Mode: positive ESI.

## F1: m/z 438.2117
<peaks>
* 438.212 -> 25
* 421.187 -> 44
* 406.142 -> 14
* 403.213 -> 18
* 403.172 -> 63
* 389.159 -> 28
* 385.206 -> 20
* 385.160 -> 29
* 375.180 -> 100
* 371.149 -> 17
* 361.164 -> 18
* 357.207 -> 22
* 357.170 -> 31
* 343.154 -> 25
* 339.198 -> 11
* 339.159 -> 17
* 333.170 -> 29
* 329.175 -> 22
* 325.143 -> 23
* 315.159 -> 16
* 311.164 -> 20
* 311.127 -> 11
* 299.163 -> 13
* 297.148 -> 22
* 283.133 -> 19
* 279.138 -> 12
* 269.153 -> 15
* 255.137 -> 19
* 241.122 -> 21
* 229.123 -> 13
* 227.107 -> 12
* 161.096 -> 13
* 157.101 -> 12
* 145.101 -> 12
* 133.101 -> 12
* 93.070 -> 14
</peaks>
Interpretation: Ion C22H32NO8+, likely [M+NH4]+ of C22H28O8; structure open. Confidence 0.96. Retention 7.0 min.
Assigned peaks: 93.070 C7H9+ | 133.101 C10H13+ | 145.101 C11H13+ | 157.101 C12H13+ | 161.096 C11H13O+ | 227.107 C15H15O2+ | 229.123 C15H17O2+ | 241.122 C16H17O2+ | 269.153 C18H21O2+ | 279.138 C19H19O2+ | 297.148 C19H21O3+ | 299.163 C19H23O3+ | 311.127 C19H19O4+ | 311.164 C20H23O3+ | 315.159 C19H23O4+ | 325.143 C20H21O4+ | 329.175 C20H25O4+ | 333.170 C19H25O5+ | 339.159 C21H23O4+ (loss of CH9NO4) | 343.154 C20H23O5+ (loss of C2H9NO3) | 357.170 C21H25O5+ (loss of CH7NO3) | 361.164 C20H25O6+ (loss of C2H7NO2) | 371.149 C21H23O6+ (loss of CH9NO2) | 375.180 C21H27O6+ (loss of CH5NO2) | 389.159 C21H25O7+ (loss of CH7NO) | 421.187 C22H29O8+ (loss of NH3) | 438.212 C22H32NO8+ (precursor)

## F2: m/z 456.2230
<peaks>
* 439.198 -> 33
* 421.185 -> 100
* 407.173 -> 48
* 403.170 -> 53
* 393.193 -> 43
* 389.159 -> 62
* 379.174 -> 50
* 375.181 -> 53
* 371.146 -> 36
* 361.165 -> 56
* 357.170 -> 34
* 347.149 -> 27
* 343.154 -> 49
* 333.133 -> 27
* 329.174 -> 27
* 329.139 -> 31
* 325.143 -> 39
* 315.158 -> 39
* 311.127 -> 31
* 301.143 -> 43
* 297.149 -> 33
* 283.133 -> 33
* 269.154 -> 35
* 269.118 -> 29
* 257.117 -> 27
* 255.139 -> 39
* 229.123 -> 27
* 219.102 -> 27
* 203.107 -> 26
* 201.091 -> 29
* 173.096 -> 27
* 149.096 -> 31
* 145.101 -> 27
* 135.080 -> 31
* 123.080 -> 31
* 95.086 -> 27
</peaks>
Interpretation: Ion C22H34NO9+, likely [M+NH4]+ of C22H30O9; structure open. Confidence 0.94. Retention 7.1 min.
Assigned peaks: 95.086 C7H11+ | 123.080 C8H11O+ | 135.080 C9H11O+ | 145.101 C11H13+ | 149.096 C10H13O+ | 173.096 C12H13O+ | 201.091 C13H13O2+ | 203.107 C13H15O2+ | 219.102 C13H15O3+ | 229.123 C15H17O2+ | 297.149 C19H21O3+ | 311.127 C19H19O4+ | 315.158 C19H23O4+ | 325.143 C20H21O4+ | 329.139 C19H21O5+ | 329.174 C20H25O4+ | 343.154 C20H23O5+ | 347.149 C19H23O6+ | 357.170 C21H25O5+ (loss of CH9NO4) | 361.165 C20H25O6+ (loss of C2H9NO3) | 375.181 C21H27O6+ (loss of CH7NO3) | 389.159 C21H25O7+ (loss of CH9NO2) | 421.185 C22H29O8+ (loss of H2O + NH3) | 439.198 C22H31O9+ (loss of NH3)

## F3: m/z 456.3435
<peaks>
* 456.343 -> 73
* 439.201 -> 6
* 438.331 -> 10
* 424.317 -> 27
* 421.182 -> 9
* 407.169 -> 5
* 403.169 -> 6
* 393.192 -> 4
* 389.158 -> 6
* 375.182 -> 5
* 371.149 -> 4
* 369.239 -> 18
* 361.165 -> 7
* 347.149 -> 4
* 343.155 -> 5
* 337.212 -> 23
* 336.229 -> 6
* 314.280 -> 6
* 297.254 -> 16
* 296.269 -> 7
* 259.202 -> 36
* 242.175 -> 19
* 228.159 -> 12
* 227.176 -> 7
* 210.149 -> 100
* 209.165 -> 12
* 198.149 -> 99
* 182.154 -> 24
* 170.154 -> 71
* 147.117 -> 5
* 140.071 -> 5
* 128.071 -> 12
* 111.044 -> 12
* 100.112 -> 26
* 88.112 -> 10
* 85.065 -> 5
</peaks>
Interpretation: Ion C24H46N3O5+, likely [M+H]+ of C24H45N3O5; structure open. Confidence 0.97. Retention 7.2 min.
Assigned peaks: 85.065 C5H9O+ | 88.112 C5H14N+ | 100.112 C6H14N+ | 111.044 C6H7O2+ | 128.071 C6H10NO2+ | 140.071 C7H10NO2+ | 147.117 C11H15+ | 170.154 C10H20NO+ | 182.154 C11H20NO+ | 198.149 C11H20NO2+ | 209.165 C12H21N2O+ | 210.149 C12H20NO2+ | 227.176 C12H23N2O2+ | 228.159 C12H22NO3+ | 242.175 C13H24NO3+ | 259.202 C13H27N2O3+ | 296.269 C17H34N3O+ | 297.254 C17H33N2O2+ | 314.280 C17H36N3O2+ | 369.239 C19H33N2O5+ (loss of C5H13N) | 424.317 C23H42N3O4+ (loss of CH4O) | 456.343 C24H46N3O5+ (precursor)

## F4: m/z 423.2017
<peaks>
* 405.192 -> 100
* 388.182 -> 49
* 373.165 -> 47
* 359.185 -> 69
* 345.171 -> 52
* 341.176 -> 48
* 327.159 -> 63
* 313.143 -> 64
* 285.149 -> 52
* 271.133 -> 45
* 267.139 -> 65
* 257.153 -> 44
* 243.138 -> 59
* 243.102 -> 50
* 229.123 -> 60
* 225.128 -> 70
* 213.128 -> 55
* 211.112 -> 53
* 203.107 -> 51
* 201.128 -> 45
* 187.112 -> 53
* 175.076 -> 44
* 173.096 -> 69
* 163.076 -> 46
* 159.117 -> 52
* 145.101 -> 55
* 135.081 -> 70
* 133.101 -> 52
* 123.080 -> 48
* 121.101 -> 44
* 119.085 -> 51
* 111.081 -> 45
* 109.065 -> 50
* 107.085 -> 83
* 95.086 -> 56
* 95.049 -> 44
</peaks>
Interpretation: Ion formula C22H31O8+; adduct and structure open. Likely class: Prenol lipids. Confidence 0.99. Retention 7.3 min.
Assigned peaks: 95.049 C6H7O+ | 95.086 C7H11+ | 107.085 C8H11+ | 109.065 C7H9O+ | 111.081 C7H11O+ | 119.085 C9H11+ | 121.101 C9H13+ | 123.080 C8H11O+ | 133.101 C10H13+ | 135.081 C9H11O+ | 145.101 C11H13+ | 159.117 C12H15+ | 163.076 C10H11O2+ | 173.096 C12H13O+ | 175.076 C11H11O2+ | 187.112 C13H15O+ | 201.128 C14H17O+ | 203.107 C13H15O2+ | 211.112 C15H15O+ | 213.128 C15H17O+ | 225.128 C16H17O+ | 229.123 C15H17O2+ | 243.102 C15H15O3+ | 243.138 C16H19O2+ | 257.153 C17H21O2+ | 271.133 C17H19O3+ | 285.149 C18H21O3+ | 313.143 C19H21O4+ | 327.159 C20H23O4+ (loss of C2H8O4) | 341.176 C21H25O4+ (loss of CH6O4) | 345.171 C20H25O5+ (loss of C2H6O3) | 359.185 C21H27O5+ (loss of CH2O2 + H2O) | 373.165 C21H25O6+ (loss of CH6O2) | 405.192 C22H29O7+ (loss of H2O)

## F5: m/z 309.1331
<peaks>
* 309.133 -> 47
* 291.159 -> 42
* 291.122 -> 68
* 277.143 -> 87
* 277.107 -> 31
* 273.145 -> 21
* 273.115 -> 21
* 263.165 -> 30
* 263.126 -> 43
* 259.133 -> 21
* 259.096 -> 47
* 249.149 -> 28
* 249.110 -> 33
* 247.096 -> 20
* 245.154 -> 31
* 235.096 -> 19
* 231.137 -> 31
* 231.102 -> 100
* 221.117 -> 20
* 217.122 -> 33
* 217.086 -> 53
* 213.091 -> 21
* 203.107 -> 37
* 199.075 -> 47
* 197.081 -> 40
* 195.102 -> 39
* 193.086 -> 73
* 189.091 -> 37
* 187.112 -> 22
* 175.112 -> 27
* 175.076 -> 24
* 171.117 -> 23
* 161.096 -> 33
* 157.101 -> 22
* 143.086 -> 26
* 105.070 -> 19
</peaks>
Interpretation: Ion C16H21O6+, likely [M+H]+ of C16H20O6; structure open. Confidence 0.84. Retention 7.4 min.
Assigned peaks: 105.070 C8H9+ | 143.086 C11H11+ | 157.101 C12H13+ | 161.096 C11H13O+ | 171.117 C13H15+ | 175.076 C11H11O2+ | 175.112 C12H15O+ | 187.112 C13H15O+ | 189.091 C12H13O2+ | 193.086 C11H13O3+ | 195.102 C11H15O3+ | 197.081 C10H13O4+ | 199.075 C13H11O2+ | 203.107 C13H15O2+ | 213.091 C14H13O2+ (loss of C2H8O4) | 217.086 C13H13O3+ (loss of C3H8O3) | 217.122 C14H17O2+ (loss of C2H4O4) | 221.117 C13H17O3+ (loss of C3H4O3) | 231.102 C14H15O3+ (loss of C2H6O3) | 231.137 C15H19O2+ (loss of CH2O4) | 235.096 C13H15O4+ (loss of C3H6O2) | 247.096 C14H15O4+ (loss of C2H6O2) | 259.096 C15H15O4+ (loss of CH6O2) | 277.107 C15H17O5+ (loss of CH4O) | 291.122 C16H19O5+ (loss of H2O) | 309.133 C16H21O6+ (precursor)

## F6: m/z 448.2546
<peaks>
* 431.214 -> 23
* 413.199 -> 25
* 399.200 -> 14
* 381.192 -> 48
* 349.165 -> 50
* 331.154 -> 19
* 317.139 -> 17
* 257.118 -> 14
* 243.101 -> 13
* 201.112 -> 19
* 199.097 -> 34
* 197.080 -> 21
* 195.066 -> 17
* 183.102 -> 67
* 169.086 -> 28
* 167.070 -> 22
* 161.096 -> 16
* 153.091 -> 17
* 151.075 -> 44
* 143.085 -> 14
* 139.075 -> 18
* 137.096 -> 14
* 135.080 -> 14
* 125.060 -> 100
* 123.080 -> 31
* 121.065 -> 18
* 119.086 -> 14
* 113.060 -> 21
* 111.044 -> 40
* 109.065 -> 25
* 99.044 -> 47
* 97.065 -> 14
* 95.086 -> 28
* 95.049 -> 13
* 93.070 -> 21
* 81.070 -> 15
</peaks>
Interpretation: Ion C21H38NO9+, likely [M+NH4]+ of C21H34O9; structure open. Confidence 0.98. Retention 7.4 min.
Assigned peaks: 81.070 C6H9+ | 93.070 C7H9+ | 95.049 C6H7O+ | 95.086 C7H11+ | 97.065 C6H9O+ | 99.044 C5H7O2+ | 109.065 C7H9O+ | 111.044 C6H7O2+ | 113.060 C6H9O2+ | 119.086 C9H11+ | 121.065 C8H9O+ | 123.080 C8H11O+ | 125.060 C7H9O2+ | 135.080 C9H11O+ | 137.096 C9H13O+ | 139.075 C8H11O2+ | 143.085 C11H11+ | 151.075 C9H11O2+ | 153.091 C9H13O2+ | 161.096 C11H13O+ | 167.070 C9H11O3+ | 169.086 C9H13O3+ | 183.102 C10H15O3+ | 195.066 C10H11O4+ | 197.080 C10H13O4+ | 199.097 C10H15O4+ | 201.112 C10H17O4+ | 243.101 C15H15O3+ | 317.139 C18H21O5+ | 331.154 C19H23O5+ | 349.165 C19H25O6+ (loss of C2H13NO3) | 381.192 C20H29O7+ (loss of CH9NO2) | 399.200 C20H31O8+ (loss of CH7NO)

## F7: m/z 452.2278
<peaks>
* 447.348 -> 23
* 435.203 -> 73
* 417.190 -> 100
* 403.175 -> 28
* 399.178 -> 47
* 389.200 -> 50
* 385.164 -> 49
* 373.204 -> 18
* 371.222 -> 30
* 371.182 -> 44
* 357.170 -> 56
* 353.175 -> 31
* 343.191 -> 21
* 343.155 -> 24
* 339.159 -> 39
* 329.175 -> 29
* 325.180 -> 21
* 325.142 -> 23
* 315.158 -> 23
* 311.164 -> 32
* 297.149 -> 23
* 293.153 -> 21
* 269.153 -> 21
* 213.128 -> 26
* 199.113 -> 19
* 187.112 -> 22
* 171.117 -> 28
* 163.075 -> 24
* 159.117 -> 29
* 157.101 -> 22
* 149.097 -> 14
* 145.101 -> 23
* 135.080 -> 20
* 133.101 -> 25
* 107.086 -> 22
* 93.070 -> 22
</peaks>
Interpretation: Ion C23H34NO8+, likely [M+NH4]+ of C23H30O8; structure open. Confidence 0.95. Retention 7.4 min.
Assigned peaks: 93.070 C7H9+ | 107.086 C8H11+ | 133.101 C10H13+ | 135.080 C9H11O+ | 145.101 C11H13+ | 149.097 C10H13O+ | 157.101 C12H13+ | 159.117 C12H15+ | 163.075 C10H11O2+ | 171.117 C13H15+ | 187.112 C13H15O+ | 199.113 C14H15O+ | 213.128 C15H17O+ | 269.153 C18H21O2+ | 293.153 C20H21O2+ | 311.164 C20H23O3+ | 325.142 C20H21O4+ | 325.180 C21H25O3+ | 329.175 C20H25O4+ | 339.159 C21H23O4+ | 343.155 C20H23O5+ | 343.191 C21H27O4+ | 353.175 C22H25O4+ (loss of CH9NO4) | 357.170 C21H25O5+ (loss of C2H9NO3) | 385.164 C22H25O6+ (loss of CH9NO2) | 403.175 C22H27O7+ (loss of CH7NO) | 417.190 C23H29O7+ (loss of H2O + NH3) | 435.203 C23H31O8+ (loss of NH3)

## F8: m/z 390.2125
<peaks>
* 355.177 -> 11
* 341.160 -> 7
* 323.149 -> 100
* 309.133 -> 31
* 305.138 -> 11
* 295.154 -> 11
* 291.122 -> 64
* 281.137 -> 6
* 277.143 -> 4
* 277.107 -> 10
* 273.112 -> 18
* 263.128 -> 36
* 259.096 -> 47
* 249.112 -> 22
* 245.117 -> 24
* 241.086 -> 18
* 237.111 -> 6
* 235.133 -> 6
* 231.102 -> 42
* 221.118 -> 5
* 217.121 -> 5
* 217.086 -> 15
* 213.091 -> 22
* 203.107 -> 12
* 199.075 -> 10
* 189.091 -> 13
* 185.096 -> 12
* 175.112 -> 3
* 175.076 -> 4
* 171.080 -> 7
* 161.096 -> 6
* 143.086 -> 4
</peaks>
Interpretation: Ion C18H32NO8+, likely [M+NH4]+ of C18H28O8; structure open. Confidence 0.93. Retention 7.5 min.
Assigned peaks: 161.096 C11H13O+ | 171.080 C12H11O+ | 175.076 C11H11O2+ | 185.096 C13H13O+ | 189.091 C12H13O2+ | 199.075 C13H11O2+ | 203.107 C13H15O2+ | 213.091 C14H13O2+ | 245.117 C15H17O3+ | 259.096 C15H15O4+ | 263.128 C15H19O4+ | 273.112 C16H17O4+ | 277.107 C15H17O5+ | 291.122 C16H19O5+ (loss of C2H13NO3) | 295.154 C16H23O5+ (loss of C2H9NO3) | 305.138 C17H21O5+ (loss of CH11NO3) | 309.133 C16H21O6+ (loss of C2H11NO2) | 323.149 C17H23O6+ (loss of CH9NO2) | 341.160 C17H25O7+ (loss of CH7NO)

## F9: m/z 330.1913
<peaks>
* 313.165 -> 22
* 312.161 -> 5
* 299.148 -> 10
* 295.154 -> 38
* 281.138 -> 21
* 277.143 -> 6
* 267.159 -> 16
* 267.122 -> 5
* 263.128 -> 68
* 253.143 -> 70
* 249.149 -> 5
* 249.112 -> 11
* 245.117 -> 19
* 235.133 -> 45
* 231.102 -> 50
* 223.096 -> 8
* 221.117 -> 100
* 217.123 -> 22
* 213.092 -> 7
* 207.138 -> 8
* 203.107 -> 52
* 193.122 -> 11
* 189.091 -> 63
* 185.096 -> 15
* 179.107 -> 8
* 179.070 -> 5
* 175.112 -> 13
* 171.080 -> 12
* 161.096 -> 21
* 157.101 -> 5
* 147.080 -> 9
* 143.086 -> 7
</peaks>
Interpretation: Ion C16H28NO6+, likely [M+NH4]+ of C16H24O6; structure open. Confidence 1.00. Retention 7.6 min.
Assigned peaks: 143.086 C11H11+ | 147.080 C10H11O+ | 157.101 C12H13+ | 161.096 C11H13O+ | 171.080 C12H11O+ | 175.112 C12H15O+ | 179.070 C10H11O3+ | 179.107 C11H15O2+ | 185.096 C13H13O+ | 193.122 C12H17O2+ | 203.107 C13H15O2+ | 207.138 C13H19O2+ | 213.092 C14H13O2+ | 217.123 C14H17O2+ | 221.117 C13H17O3+ | 231.102 C14H15O3+ (loss of C2H13NO3) | 235.133 C14H19O3+ (loss of C2H9NO3) | 245.117 C15H17O3+ (loss of CH11NO3) | 249.112 C14H17O4+ (loss of C2H11NO2) | 249.149 C15H21O3+ (loss of CH7NO3) | 253.143 C14H21O4+ (loss of C2H7NO2) | 263.128 C15H19O4+ (loss of CH9NO2) | 267.122 C14H19O5+ (loss of C2H9NO) | 267.159 C15H23O4+ (loss of CH5NO2) | 277.143 C16H21O4+ (loss of 2 H2O + NH3) | 281.138 C15H21O5+ (loss of CH7NO) | 295.154 C16H23O5+ (loss of H2O + NH3) | 299.148 C15H23O6+ (loss of CH5N) | 313.165 C16H25O6+ (loss of NH3)

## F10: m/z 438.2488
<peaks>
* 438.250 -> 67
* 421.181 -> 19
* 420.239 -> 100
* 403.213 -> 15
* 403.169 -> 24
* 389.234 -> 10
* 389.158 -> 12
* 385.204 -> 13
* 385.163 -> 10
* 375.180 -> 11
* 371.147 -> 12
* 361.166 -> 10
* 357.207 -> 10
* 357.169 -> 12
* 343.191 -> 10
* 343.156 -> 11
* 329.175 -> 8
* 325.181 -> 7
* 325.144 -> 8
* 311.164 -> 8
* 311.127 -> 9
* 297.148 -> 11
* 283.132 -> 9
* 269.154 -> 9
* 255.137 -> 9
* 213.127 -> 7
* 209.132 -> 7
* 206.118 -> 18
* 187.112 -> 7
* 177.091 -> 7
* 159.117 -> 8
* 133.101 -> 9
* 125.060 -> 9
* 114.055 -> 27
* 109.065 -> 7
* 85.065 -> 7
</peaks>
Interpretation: Ion formula C23H36NO7+; adduct and structure open. Confidence 0.91. Retention 7.6 min.
Assigned peaks: 85.065 C5H9O+ | 109.065 C7H9O+ | 125.060 C7H9O2+ | 133.101 C10H13+ | 159.117 C12H15+ | 177.091 C11H13O2+ | 187.112 C13H15O+ | 206.118 C12H16NO2+ | 209.132 C16H17+ | 213.127 C15H17O+ | 311.164 C20H23O3+ | 325.144 C20H21O4+ | 325.181 C21H25O3+ | 329.175 C20H25O4+ | 343.191 C21H27O4+ (loss of C2H9NO3) | 357.169 C21H25O5+ (loss of C2H11NO2) | 357.207 C22H29O4+ (loss of CH7NO3) | 361.166 C20H25O6+ (loss of C3H11NO) | 375.180 C21H27O6+ (loss of C2H9NO) | 403.213 C23H31O6+ (loss of H2O + NH3) | 420.239 C23H34NO6+ (loss of H2O) | 438.250 C23H36NO7+ (precursor)

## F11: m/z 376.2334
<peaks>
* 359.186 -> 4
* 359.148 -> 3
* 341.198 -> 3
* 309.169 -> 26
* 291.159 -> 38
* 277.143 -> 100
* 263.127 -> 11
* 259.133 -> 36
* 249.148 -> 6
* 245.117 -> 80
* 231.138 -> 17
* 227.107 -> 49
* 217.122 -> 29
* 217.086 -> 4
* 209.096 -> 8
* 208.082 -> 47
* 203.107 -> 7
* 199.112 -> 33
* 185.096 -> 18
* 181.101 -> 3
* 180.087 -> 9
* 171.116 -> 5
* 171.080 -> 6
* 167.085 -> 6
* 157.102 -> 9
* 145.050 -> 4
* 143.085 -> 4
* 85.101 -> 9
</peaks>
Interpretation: Ion formula C18H34NO7+; adduct and structure open. Confidence 0.97. Retention 7.7 min.
Assigned peaks: 85.101 C6H13+ | 145.050 C6H9O4+ | 157.102 C12H13+ | 167.085 C13H11+ | 171.080 C12H11O+ | 171.116 C13H15+ | 180.087 C6H14NO5+ | 185.096 C13H13O+ | 199.112 C14H15O+ | 203.107 C13H15O2+ | 208.082 C7H14NO6+ | 231.138 C15H19O2+ | 245.117 C15H17O3+ | 249.148 C15H21O3+ | 259.133 C16H19O3+ | 263.127 C15H19O4+ | 277.143 C16H21O4+ (loss of C2H13NO3) | 291.159 C17H23O4+ (loss of CH11NO3) | 309.169 C17H25O5+ (loss of CH9NO2)

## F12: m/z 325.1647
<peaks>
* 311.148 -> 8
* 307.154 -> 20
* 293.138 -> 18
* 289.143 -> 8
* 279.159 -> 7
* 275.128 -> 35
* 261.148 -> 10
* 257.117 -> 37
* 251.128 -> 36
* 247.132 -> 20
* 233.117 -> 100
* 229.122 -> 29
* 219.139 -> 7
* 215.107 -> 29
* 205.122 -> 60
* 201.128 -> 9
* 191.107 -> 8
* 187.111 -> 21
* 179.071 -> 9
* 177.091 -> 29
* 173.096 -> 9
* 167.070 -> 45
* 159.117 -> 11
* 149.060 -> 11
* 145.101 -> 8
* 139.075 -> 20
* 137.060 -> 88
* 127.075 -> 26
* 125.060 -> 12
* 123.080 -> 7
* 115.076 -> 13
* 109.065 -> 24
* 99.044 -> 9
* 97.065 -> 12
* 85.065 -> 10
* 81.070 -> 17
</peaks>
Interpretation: Ion formula C17H25O6+; adduct and structure open. Confidence 1.00. Retention 7.8 min.
Assigned peaks: 81.070 C6H9+ | 85.065 C5H9O+ | 97.065 C6H9O+ | 99.044 C5H7O2+ | 109.065 C7H9O+ | 115.076 C6H11O2+ | 123.080 C8H11O+ | 125.060 C7H9O2+ | 127.075 C7H11O2+ | 137.060 C8H9O2+ | 139.075 C8H11O2+ | 145.101 C11H13+ | 149.060 C9H9O2+ | 159.117 C12H15+ | 167.070 C9H11O3+ | 173.096 C12H13O+ | 177.091 C11H13O2+ | 179.071 C10H11O3+ | 187.111 C13H15O+ | 191.107 C12H15O2+ | 201.128 C14H17O+ | 205.122 C13H17O2+ | 215.107 C14H15O2+ | 229.122 C15H17O2+ (loss of C2H8O4) | 233.117 C14H17O3+ (loss of C3H8O3) | 247.132 C15H19O3+ (loss of C2H6O3) | 251.128 C14H19O4+ (loss of C3H6O2) | 257.117 C16H17O3+ (loss of CH8O3) | 261.148 C16H21O3+ (loss of CH2O2 + H2O) | 275.128 C16H19O4+ (loss of CH6O2) | 279.159 C16H23O4+ (loss of CH2O2) | 289.143 C17H21O4+ (loss of 2 H2O) | 293.138 C16H21O5+ (loss of CH4O) | 307.154 C17H23O5+ (loss of H2O) | 311.148 C16H23O6+ (loss of CH2)

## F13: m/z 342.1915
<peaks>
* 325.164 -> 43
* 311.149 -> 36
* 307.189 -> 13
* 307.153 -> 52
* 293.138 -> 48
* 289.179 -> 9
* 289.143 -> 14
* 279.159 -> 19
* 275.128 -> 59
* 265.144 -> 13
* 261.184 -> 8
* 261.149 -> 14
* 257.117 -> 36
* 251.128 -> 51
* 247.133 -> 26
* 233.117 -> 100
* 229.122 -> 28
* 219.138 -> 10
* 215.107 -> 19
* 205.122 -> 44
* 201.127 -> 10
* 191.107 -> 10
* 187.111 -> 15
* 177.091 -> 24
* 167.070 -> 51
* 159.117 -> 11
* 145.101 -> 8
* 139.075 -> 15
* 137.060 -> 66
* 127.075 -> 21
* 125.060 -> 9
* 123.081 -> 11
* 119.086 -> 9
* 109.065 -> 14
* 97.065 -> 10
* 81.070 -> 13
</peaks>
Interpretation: Ion C17H28NO6+, likely [M+NH4]+ of C17H24O6; structure open. Confidence 0.99. Retention 7.8 min.
Assigned peaks: 81.070 C6H9+ | 97.065 C6H9O+ | 109.065 C7H9O+ | 119.086 C9H11+ | 123.081 C8H11O+ | 125.060 C7H9O2+ | 127.075 C7H11O2+ | 137.060 C8H9O2+ | 139.075 C8H11O2+ | 145.101 C11H13+ | 159.117 C12H15+ | 167.070 C9H11O3+ | 177.091 C11H13O2+ | 187.111 C13H15O+ | 191.107 C12H15O2+ | 201.127 C14H17O+ | 205.122 C13H17O2+ | 215.107 C14H15O2+ | 219.138 C14H19O2+ | 229.122 C15H17O2+ | 233.117 C14H17O3+ | 247.133 C15H19O3+ (loss of C2H9NO3) | 251.128 C14H19O4+ (loss of C3H9NO2) | 257.117 C16H17O3+ (loss of CH11NO3) | 261.149 C16H21O3+ (loss of CH7NO3) | 265.144 C15H21O4+ (loss of C2H7NO2) | 275.128 C16H19O4+ (loss of CH9NO2) | 279.159 C16H23O4+ (loss of CH5NO2) | 289.143 C17H21O4+ (loss of 2 H2O + NH3) | 293.138 C16H21O5+ (loss of CH7NO) | 307.153 C17H23O5+ (loss of H2O + NH3) | 311.149 C16H23O6+ (loss of CH5N) | 325.164 C17H25O6+ (loss of NH3)

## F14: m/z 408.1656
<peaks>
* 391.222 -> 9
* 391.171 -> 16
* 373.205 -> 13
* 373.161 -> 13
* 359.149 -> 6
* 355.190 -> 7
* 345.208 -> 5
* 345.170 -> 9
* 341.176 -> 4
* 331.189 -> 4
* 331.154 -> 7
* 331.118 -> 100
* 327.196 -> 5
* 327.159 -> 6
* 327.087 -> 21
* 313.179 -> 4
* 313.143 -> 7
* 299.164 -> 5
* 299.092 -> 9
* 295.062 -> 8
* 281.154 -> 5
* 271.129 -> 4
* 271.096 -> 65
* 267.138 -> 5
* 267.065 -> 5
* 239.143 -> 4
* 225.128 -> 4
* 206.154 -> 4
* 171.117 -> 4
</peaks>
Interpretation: Ion C20H26NO8+, likely [M+NH4]+ of C20H22O8; structure open. Confidence 0.93. Retention 7.8 min.
Assigned peaks: 225.128 C16H17O+ | 239.143 C17H19O+ | 267.138 C18H19O2+ | 271.096 C16H15O4+ | 281.154 C19H21O2+ | 299.092 C17H15O5+ | 299.164 C19H23O3+ | 313.143 C19H21O4+ (loss of CH5NO4) | 327.087 C18H15O6+ (loss of C2H11NO2) | 331.118 C18H19O6+ (loss of C2H7NO2) | 331.154 C19H23O5+ (loss of CH3NO3)

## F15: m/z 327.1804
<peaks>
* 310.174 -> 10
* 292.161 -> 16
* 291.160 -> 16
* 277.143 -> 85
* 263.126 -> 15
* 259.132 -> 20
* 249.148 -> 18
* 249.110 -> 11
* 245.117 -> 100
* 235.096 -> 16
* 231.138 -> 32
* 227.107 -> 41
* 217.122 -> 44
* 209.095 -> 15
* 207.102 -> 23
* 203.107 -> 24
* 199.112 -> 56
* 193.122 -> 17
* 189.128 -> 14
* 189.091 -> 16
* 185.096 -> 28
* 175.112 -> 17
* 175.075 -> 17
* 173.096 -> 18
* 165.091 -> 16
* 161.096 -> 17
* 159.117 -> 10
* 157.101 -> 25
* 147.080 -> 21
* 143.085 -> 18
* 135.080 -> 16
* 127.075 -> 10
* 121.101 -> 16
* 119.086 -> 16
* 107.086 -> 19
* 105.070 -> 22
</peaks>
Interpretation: Ion C17H27O6+, likely [M+H]+ of C17H26O6; structure open. Confidence 0.94. Retention 7.9 min.
Assigned peaks: 105.070 C8H9+ | 107.086 C8H11+ | 119.086 C9H11+ | 121.101 C9H13+ | 127.075 C7H11O2+ | 135.080 C9H11O+ | 143.085 C11H11+ | 147.080 C10H11O+ | 157.101 C12H13+ | 159.117 C12H15+ | 161.096 C11H13O+ | 165.091 C10H13O2+ | 173.096 C12H13O+ | 175.075 C11H11O2+ | 175.112 C12H15O+ | 189.128 C13H17O+ | 193.122 C12H17O2+ | 199.112 C14H15O+ | 207.102 C12H15O3+ | 209.095 C15H13O+ | 217.122 C14H17O2+ | 227.107 C15H15O2+ | 231.138 C15H19O2+ (loss of C2H8O4) | 245.117 C15H17O3+ (loss of C2H10O3) | 249.148 C15H21O3+ (loss of C2H6O3) | 259.132 C16H19O3+ (loss of CH8O3) | 277.143 C16H21O4+ (loss of CH6O2) | 291.160 C17H23O4+ (loss of 2 H2O)

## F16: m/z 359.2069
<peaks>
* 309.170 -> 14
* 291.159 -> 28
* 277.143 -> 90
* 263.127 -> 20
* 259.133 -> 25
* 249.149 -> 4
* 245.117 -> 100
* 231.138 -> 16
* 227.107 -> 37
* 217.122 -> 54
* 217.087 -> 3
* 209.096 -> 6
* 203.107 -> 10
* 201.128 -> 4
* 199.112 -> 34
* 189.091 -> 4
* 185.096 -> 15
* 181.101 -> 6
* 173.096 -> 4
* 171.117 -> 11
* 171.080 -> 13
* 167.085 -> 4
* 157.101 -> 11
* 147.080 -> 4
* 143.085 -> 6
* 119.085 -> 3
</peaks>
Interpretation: Ion C18H31O7+, likely [M+H]+ of C18H30O7; structure open. Confidence 0.94. Retention 7.9 min.
Assigned peaks: 143.085 C11H11+ | 147.080 C10H11O+ | 157.101 C12H13+ | 171.080 C12H11O+ | 171.117 C13H15+ | 173.096 C12H13O+ | 181.101 C14H13+ | 185.096 C13H13O+ | 189.091 C12H13O2+ | 227.107 C15H15O2+ | 231.138 C15H19O2+ | 245.117 C15H17O3+ | 259.133 C16H19O3+ | 263.127 C15H19O4+ (loss of C3H12O3) | 277.143 C16H21O4+ (loss of C2H10O3) | 291.159 C17H23O4+ (loss of CH8O3) | 309.170 C17H25O5+ (loss of CH6O2)

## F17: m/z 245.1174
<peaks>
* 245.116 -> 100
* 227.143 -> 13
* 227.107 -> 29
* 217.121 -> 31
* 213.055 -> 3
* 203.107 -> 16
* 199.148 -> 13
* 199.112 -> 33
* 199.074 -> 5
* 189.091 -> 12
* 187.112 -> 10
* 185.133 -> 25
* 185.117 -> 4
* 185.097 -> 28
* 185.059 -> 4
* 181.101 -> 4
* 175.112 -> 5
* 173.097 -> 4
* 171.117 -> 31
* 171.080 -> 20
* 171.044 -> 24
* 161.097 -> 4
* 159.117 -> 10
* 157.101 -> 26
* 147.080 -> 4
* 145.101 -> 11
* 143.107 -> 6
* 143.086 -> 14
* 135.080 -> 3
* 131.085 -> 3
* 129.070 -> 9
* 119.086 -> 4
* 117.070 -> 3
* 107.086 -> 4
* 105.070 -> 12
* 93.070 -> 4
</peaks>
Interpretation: Ion formula C15H17O3+; adduct and structure open. Confidence 1.00. Possibly an in-source product of F16. Retention 7.9 min.
Assigned peaks: 93.070 C7H9+ | 105.070 C8H9+ | 107.086 C8H11+ | 117.070 C9H9+ | 119.086 C9H11+ | 129.070 C10H9+ | 131.085 C10H11+ | 135.080 C9H11O+ | 143.086 C11H11+ | 145.101 C11H13+ | 147.080 C10H11O+ (loss of C5H6O2) | 157.101 C12H13+ (loss of C3H4O3) | 159.117 C12H15+ (loss of C3H2O3) | 161.097 C11H13O+ (loss of C4H4O2) | 171.044 C11H7O2+ (loss of C4H10O) | 171.080 C12H11O+ (loss of C3H6O2) | 171.117 C13H15+ (loss of C2H2O3) | 173.097 C12H13O+ (loss of C3H4O2) | 175.112 C12H15O+ (loss of C3H2O2) | 181.101 C14H13+ (loss of CH2O2 + H2O) | 185.059 C12H9O2+ (loss of C3H8O) | 185.097 C13H13O+ (loss of C2H4O2) | 187.112 C13H15O+ (loss of C2H2O2) | 189.091 C12H13O2+ (loss of C3H4O) | 199.112 C14H15O+ (loss of CH2O2) | 203.107 C13H15O2+ (loss of C2H2O) | 217.121 C14H17O2+ (loss of CO) | 227.107 C15H15O2+ (loss of H2O) | 245.116 C15H17O3+ (precursor)

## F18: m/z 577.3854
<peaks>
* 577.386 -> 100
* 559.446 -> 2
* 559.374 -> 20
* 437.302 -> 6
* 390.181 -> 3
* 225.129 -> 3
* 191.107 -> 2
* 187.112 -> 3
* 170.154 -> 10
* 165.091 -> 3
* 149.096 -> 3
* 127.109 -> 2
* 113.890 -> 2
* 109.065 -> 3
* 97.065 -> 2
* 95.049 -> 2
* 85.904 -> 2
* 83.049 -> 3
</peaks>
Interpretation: C32H53N2O7+ fits the precursor and fragments; [M+H]+ of C32H52N2O7. Structure not assigned. Retention 7.9 min.
Assigned peaks: 83.049 C5H7O+ | 95.049 C6H7O+ | 97.065 C6H9O+ | 109.065 C7H9O+ | 149.096 C10H13O+ | 165.091 C10H13O2+ | 170.154 C10H20NO+ | 187.112 C13H15O+ | 191.107 C12H15O2+ | 437.302 C24H41N2O5+ | 559.374 C32H51N2O6+ (loss of H2O) | 577.386 C32H53N2O7+ (precursor)

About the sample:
Source given for the study: environmental samples
Instrument: Q Exactive
Extract: solid phase extraction (PPL), methanol
Method: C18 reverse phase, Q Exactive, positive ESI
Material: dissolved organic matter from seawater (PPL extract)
Title: Lab ETNP 2017 and 2018
Tags: DOM, marine metabolomes
